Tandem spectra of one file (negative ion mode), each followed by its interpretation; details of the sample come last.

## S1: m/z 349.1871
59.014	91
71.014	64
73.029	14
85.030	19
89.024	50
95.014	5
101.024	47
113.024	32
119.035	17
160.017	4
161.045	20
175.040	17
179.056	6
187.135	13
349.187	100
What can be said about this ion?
Composition C16H29O8-; not identified further. Energy setting: 27.5.
Annotated peaks: 349.187 C16H29O8- precursor; 187.135 C10H19O3-; 179.056 C6H11O6-; 175.040 C10H7O3-; 161.045 C6H9O5-; 119.035 C4H7O4-; 113.024 C5H5O3-; 101.024 C4H5O3-; 95.014 C5H3O2-; 89.024 C3H5O3-; 85.030 C4H5O2-; 73.029 C3H5O2-; 71.014 C3H3O2-; 59.014 C2H3O2-

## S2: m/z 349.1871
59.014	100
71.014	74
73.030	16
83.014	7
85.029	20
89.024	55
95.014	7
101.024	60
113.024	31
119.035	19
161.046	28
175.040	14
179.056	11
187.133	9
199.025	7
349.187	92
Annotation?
Composition C16H29O8-; not identified further. Energy setting: 27.5.
Annotated peaks: 349.187 C16H29O8- precursor; 187.133 C10H19O3-; 179.056 C6H11O6-; 175.040 C10H7O3-; 161.046 C6H9O5-; 119.035 C4H7O4-; 113.024 C5H5O3-; 101.024 C4H5O3-; 95.014 C5H3O2-; 89.024 C3H5O3-; 85.029 C4H5O2-; 83.014 C4H3O2-; 73.030 C3H5O2-; 71.014 C3H3O2-; 59.014 C2H3O2-

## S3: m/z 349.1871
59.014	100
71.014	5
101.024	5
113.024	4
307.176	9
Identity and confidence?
Composition C16H29O8-; not identified further. Class: Fatty Acyls. Energy setting: 27.5.
Annotated peaks: 307.176 C14H27O7- (loss of C2H2O); 113.024 C5H5O3-; 101.024 C4H5O3-; 71.014 C3H3O2-; 59.014 C2H3O2-

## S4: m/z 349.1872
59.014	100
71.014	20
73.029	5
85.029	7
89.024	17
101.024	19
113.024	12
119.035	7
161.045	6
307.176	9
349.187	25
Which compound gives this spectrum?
Composition C16H29O8-; not identified further. Class: Fatty Acyls. Energy setting: 27.5.
Annotated peaks: 349.187 C16H29O8- precursor; 307.176 C14H27O7- (loss of C2H2O); 161.045 C6H9O5-; 119.035 C4H7O4-; 113.024 C5H5O3-; 101.024 C4H5O3-; 89.024 C3H5O3-; 85.029 C4H5O2-; 73.029 C3H5O2-; 71.014 C3H3O2-; 59.014 C2H3O2-

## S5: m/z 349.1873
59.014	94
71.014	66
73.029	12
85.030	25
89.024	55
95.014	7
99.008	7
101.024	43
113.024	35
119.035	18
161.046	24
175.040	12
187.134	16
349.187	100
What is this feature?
Composition C16H29O8-; not identified further. Energy setting: 27.5.
Annotated peaks: 349.187 C16H29O8- precursor; 187.134 C10H19O3-; 175.040 C10H7O3-; 161.046 C6H9O5-; 119.035 C4H7O4-; 113.024 C5H5O3-; 101.024 C4H5O3-; 99.008 C4H3O3-; 95.014 C5H3O2-; 89.024 C3H5O3-; 85.030 C4H5O2-; 73.029 C3H5O2-; 71.014 C3H3O2-; 59.014 C2H3O2-

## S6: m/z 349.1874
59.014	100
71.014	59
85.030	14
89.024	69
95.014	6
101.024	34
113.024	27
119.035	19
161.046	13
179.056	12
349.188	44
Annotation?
Likely formula C16H30O8 ([M-H]-, ion C16H29O8-). Energy setting: 27.5.
Annotated peaks: 349.188 C16H29O8- precursor; 179.056 C6H11O6-; 161.046 C6H9O5-; 119.035 C4H7O4-; 113.024 C5H5O3-; 101.024 C4H5O3-; 95.014 C5H3O2-; 89.024 C3H5O3-; 85.030 C4H5O2-; 71.014 C3H3O2-; 59.014 C2H3O2-

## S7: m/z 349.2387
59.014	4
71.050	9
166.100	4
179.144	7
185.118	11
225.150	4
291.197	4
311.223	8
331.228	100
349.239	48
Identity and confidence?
Likely formula C21H34O4 ([M-H]-, ion C21H33O4-). Energy setting: 27.5.
Chance of each structure for C21H34O4 [M-H]-: CC(C)=CCCC(O)C=CC1CCC(=O)C1CCCCCCC(=O)O 6%; CCC=CCC(O)C=CC1C(C)CC(=O)C1CCCCCCC(=O)O 4%; CCC1CC1CC(O)C=CC1CCC(=O)C1CCCCCCC(=O)O 3%; other 87%
Annotated peaks: 349.239 C21H33O4- precursor; 331.228 C21H31O3- (loss of H2O); 311.223 C18H31O4- (loss of C3H2); 291.197 C18H27O3- (loss of C3H6O); 225.150 C13H21O3-; 185.118 C10H17O3-; 179.144 C12H19O-; 71.050 C4H7O-; 59.014 C2H3O2-

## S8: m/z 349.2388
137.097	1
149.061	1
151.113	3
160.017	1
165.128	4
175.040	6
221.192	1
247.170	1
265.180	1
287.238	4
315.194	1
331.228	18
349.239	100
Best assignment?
Likely formula C21H34O4 ([M-H]-, ion C21H33O4-). Energy setting: 27.5.
Chance of each structure for C21H34O4 [M-H]-: 5-trans U-46619, CCCCCC(O)C=CC1C2CC(CO2)C1CC=CCCCC(=O)O 13%; CCCCCC(O)C=CC1C2CCC(O2)C1CC=CCCCC(=O)O 6%; CCCCCC(C)C=CC1C(O)CC(=O)C1CC=CCCCC(=O)O 6%; CCCCCC1=CC(O)C=CCC=C(CCC(C)CCCC(=O)O)O1 5%; CCCCCC(O)C=CC1CC2CC(O2)C1CC=CCCCC(=O)O 3%; other 67%
Annotated peaks: 349.239 C21H33O4- precursor; 331.228 C21H31O3- (loss of H2O); 287.238 C20H31O- (loss of CH2O3); 247.170 C16H23O2-; 221.192 C15H25O-; 175.040 C10H7O3-; 165.128 C11H17O-; 151.113 C10H15O-; 149.061 C9H9O2-; 137.097 C9H13O-

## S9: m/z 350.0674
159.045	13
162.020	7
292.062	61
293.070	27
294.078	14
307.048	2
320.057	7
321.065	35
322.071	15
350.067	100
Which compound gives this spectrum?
Composition C19H12NO6-; not identified further. Energy setting: 27.5.
Annotated peaks: 350.067 C19H12NO6- precursor; 322.071 C18H12NO5- (loss of CO); 321.065 C18H11NO5-•; 320.057 C18H10NO5- (loss of CH2O); 294.078 C17H12NO4- (loss of C2O2); 293.070 C17H11NO4-•; 292.062 C17H10NO4- (loss of C2H2O2); 159.045 C10H7O2-

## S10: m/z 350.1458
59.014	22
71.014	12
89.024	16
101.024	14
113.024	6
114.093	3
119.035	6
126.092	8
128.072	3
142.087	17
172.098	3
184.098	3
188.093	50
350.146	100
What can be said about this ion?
Composition C14H24NO9-; not identified further. Energy setting: 27.5.
Annotated peaks: 350.146 C14H24NO9- precursor; 188.093 C8H14NO4-; 184.098 C9H14NO3-; 172.098 C8H14NO3-; 142.087 C7H12NO2-; 128.072 C6H10NO2-; 126.092 C7H12NO-; 119.035 C4H7O4-; 114.093 C6H12NO-; 113.024 C5H5O3-; 101.024 C4H5O3-; 89.024 C3H5O3-; 71.014 C3H3O2-; 59.014 C2H3O2-

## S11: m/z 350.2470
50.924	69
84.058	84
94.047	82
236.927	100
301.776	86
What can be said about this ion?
No annotation. Energy setting: 27.5.

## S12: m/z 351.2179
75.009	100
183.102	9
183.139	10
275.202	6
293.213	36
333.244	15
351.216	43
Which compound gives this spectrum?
Composition C20H31O5-; not identified further. Energy setting: 27.5.
Annotated peaks: 351.216 C20H31O5- precursor; 293.213 C18H29O3- (loss of C2H2O2); 275.202 C18H27O2- (loss of C2H4O3); 183.139 C11H19O2-; 183.102 C10H15O3-; 75.009 C2H3O3-

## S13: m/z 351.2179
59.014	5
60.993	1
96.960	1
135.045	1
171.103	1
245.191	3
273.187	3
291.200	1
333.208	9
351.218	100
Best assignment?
Composition C20H31O5-; not identified further. Energy setting: 27.5.
Annotated peaks: 351.218 C20H31O5- precursor; 333.208 C20H29O4- (loss of H2O); 273.187 C18H25O2- (loss of C2H6O3); 245.191 C17H25O-; 171.103 C9H15O3-; 135.045 C8H7O2-; 60.993 CHO3-; 59.014 C2H3O2-

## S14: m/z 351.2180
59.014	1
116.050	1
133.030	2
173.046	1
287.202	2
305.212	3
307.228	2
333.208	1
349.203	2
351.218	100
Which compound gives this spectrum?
Composition C20H31O5-; not identified further. Energy setting: 27.5.
Annotated peaks: 351.218 C20H31O5- precursor; 333.208 C20H29O4- (loss of H2O); 307.228 C19H31O3- (loss of CO2); 305.212 C19H29O3- (loss of CH2O2); 287.202 C19H27O2- (loss of CH2O2 + H2O); 173.046 C7H9O5-; 133.030 C8H5O2-; 59.014 C2H3O2-

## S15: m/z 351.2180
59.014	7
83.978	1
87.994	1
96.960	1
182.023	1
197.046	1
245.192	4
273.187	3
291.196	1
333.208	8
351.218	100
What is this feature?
Composition C20H31O5-; not identified further. Class: Prenol lipids. Energy setting: 27.5.
Annotated peaks: 351.218 C20H31O5- precursor; 333.208 C20H29O4- (loss of H2O); 291.196 C18H27O3- (loss of C2H4O2); 273.187 C18H25O2- (loss of C2H6O3); 245.192 C17H25O-; 197.046 C9H9O5-; 59.014 C2H3O2-

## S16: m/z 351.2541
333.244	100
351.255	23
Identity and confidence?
Composition C21H35O4-; not identified further. Energy setting: 27.5.
Annotated peaks: 351.255 C21H35O4- precursor; 333.244 C21H33O3- (loss of H2O)

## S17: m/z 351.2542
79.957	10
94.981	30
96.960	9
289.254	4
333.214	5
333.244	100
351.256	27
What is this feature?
Composition C21H35O4-; not identified further. Energy setting: 27.5.
Annotated peaks: 351.256 C21H35O4- precursor; 333.244 C21H33O3- (loss of H2O); 289.254 C20H33O- (loss of CH2O3)

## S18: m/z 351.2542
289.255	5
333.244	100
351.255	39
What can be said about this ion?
Composition C21H35O4-; not identified further. Energy setting: 27.5.
Annotated peaks: 351.255 C21H35O4- precursor; 333.244 C21H33O3- (loss of H2O); 289.255 C20H33O- (loss of CH2O3)

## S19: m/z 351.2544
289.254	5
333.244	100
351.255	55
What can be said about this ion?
Composition C21H35O4-; not identified further. Energy setting: 27.5.
Annotated peaks: 351.255 C21H35O4- precursor; 333.244 C21H33O3- (loss of H2O); 289.254 C20H33O- (loss of CH2O3)

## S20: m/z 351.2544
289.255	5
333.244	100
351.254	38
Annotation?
Composition C21H35O4-; not identified further. Energy setting: 27.5.
Annotated peaks: 351.254 C21H35O4- precursor; 333.244 C21H33O3- (loss of H2O); 289.255 C20H33O- (loss of CH2O3)

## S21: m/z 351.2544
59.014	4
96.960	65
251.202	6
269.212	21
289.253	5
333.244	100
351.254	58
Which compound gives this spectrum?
Composition C21H35O4-; not identified further. Energy setting: 27.5.
Annotated peaks: 351.254 C21H35O4- precursor; 333.244 C21H33O3- (loss of H2O); 289.253 C20H33O- (loss of CH2O3); 269.212 C16H29O3- (loss of C5H6O); 251.202 C16H27O2-; 59.014 C2H3O2-

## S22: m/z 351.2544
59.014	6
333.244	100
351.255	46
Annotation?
Composition C21H35O4-; not identified further. Energy setting: 27.5.
Annotated peaks: 351.255 C21H35O4- precursor; 333.244 C21H33O3- (loss of H2O); 59.014 C2H3O2-

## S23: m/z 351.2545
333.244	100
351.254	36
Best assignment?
Composition C21H35O4-; not identified further. Energy setting: 27.5.
Annotated peaks: 351.254 C21H35O4- precursor; 333.244 C21H33O3- (loss of H2O)

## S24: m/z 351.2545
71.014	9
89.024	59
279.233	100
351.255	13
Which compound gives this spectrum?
Composition C21H35O4-; not identified further. Energy setting: 27.5.
Annotated peaks: 351.255 C21H35O4- precursor; 279.233 C18H31O2- (loss of C3H4O2); 89.024 C3H5O3-; 71.014 C3H3O2-

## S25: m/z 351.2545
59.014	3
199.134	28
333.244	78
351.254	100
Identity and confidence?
Composition C21H35O4-; not identified further. Energy setting: 27.5.
Annotated peaks: 351.254 C21H35O4- precursor; 333.244 C21H33O3- (loss of H2O); 199.134 C11H19O3-; 59.014 C2H3O2-

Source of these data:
Study organism: Coptis chinensis
Mass spectrometer: Q Exactive
Project: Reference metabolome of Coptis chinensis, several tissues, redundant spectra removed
